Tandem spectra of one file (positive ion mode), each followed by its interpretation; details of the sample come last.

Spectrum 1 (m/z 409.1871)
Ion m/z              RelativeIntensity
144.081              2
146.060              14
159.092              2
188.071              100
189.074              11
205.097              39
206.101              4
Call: The ion is C22H25N4O4+. Class: Indoles and derivatives. Confidence 0.99. Retention 55 s.
Annotated peaks: 146.060: C9H8NO+ | 188.071: C11H10NO2+ | 205.097: C11H13N2O2+
Candidates for C11H12N2O2 [2M+H]+, with the chance of each: Tryptophan, NC(Cc1c[nH]c2ccccc12)C(=O)O, p=30% | none of these, p=70%

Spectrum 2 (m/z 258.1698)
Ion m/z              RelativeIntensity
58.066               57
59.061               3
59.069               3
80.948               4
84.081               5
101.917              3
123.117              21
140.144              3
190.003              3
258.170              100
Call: Likely formula C13H23NO4 ([M+H]+, ion C13H24NO4+). Confidence 0.97. Retention 52 s.
Annotated peaks: 58.066: C3H8N+ | 84.081: C5H10N+ | 123.117: C9H15+ | 140.144: C9H18N+ | 258.170: C13H24NO4+ precursor
Candidates for C13H23NO4 [M+H]+, with the chance of each: 4-oxo-4-(2,2,6,6-tetramethylpiperidin-4-yl)oxybutanoic acid, CC1(C)CC(OC(=O)CCC(=O)O)CC(C)(C)N1, p=39% | COC(=O)CC(=O)OC1CC(C)(C)NC(C)(C)C1, p=7% | none of these, p=54%

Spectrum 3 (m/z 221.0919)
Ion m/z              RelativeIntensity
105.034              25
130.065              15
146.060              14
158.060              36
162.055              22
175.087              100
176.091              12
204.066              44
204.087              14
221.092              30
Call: Likely formula C11H12N2O3 ([M+H]+, ion C11H13N2O3+). Confidence 0.96. Retention 55 s.
Annotated peaks: 105.034: C7H5O+ | 130.065: C9H8N+ loss of C2H5NO3 | 146.060: C9H8NO+ loss of C2H5NO2 | 158.060: C10H8NO+ loss of CH5NO2 | 162.055: C9H8NO2+ loss of C2H5NO | 175.087: C10H11N2O+ loss of CH2O2 | 204.066: C11H10NO3+ loss of NH3 | 221.092: C11H13N2O3+ precursor
Candidates for C11H12N2O3 [M+H]+, with the chance of each: Oxindolylalanine, NC(CC1C(=O)Nc2ccccc21)C(=O)O, p=30% | 5-hydroxy-l-tryptophan, NC(Cc1c[nH]c2ccc(O)cc12)C(=O)O, p=6% | none of these, p=64%

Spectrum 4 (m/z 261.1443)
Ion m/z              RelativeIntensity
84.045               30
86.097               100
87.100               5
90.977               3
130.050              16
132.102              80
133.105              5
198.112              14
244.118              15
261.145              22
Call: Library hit: gamma-Glutamylleucine; C11H20N2O5; [M+H]+; CC(C)CC(N=C(O)CCC(N)C(=O)O)C(=O)O. Stereochemistry is not determined. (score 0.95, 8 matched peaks). Retention 63 s.
Annotated peaks: 84.045: C4H6NO+ | 86.097: C5H12N+ | 130.050: C5H8NO3+ | 132.102: C6H14NO2+ | 198.112: C10H16NO3+ loss of CH5NO2 | 244.118: C11H18NO5+ loss of NH3 | 261.145: C11H21N2O5+ precursor

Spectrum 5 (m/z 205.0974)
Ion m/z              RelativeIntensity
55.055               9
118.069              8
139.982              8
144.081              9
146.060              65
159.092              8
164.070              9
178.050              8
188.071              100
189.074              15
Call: C11H12N2O2, [M+H]+: Tryptophan or an isomer (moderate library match). NC(Cc1c[nH]c2ccccc12)C(=O)O The spectrum does not separate it from O=C(O)CNCc1c[nH]c2ccccc12. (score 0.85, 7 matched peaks). Retention 67 s.
Annotated peaks: 144.081: C10H10N+ loss of CH3NO2 | 146.060: C9H8NO+ loss of C2H5NO | 159.092: C10H11N2+ loss of CH2O2 | 188.071: C11H10NO2+ loss of NH3

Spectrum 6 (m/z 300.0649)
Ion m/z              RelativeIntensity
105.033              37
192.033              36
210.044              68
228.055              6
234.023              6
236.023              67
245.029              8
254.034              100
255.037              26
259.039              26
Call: No confident match or formula. Retention 85 s.

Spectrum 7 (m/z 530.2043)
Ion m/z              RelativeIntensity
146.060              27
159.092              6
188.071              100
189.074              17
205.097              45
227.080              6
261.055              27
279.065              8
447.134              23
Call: Unknown. Retention 56 s.

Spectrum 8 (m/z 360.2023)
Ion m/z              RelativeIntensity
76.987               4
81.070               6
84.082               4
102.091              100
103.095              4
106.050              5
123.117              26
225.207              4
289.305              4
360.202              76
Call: Likely formula C17H29NO7 ([M+H]+, ion C17H30NO7+). Confidence 0.91. Retention 72 s.
Annotated peaks: 76.987: CHO4+ | 81.070: C6H9+ | 84.082: C5H10N+ | 102.091: C5H12NO+ | 106.050: C3H8NO3+ | 123.117: C9H15+ | 360.202: C17H30NO7+ precursor
Candidates for C17H29NO7 [M+H]+, with the chance of each: CC1(C)CC(OC(=O)CC(CC(=O)O)C(=O)O)CC(C)(C)N1CCO (in silico), p=13% | none of these, p=87%

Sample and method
Organism or sample type: Rattus norvegicus
Acquired on: Q Exactive
Preparation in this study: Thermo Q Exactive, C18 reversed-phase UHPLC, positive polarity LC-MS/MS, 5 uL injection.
Method: C18 RP-UHPLC, Q Exactive, positive mode
Material: plasma
Tags: Urine, Plasma, metabolomics
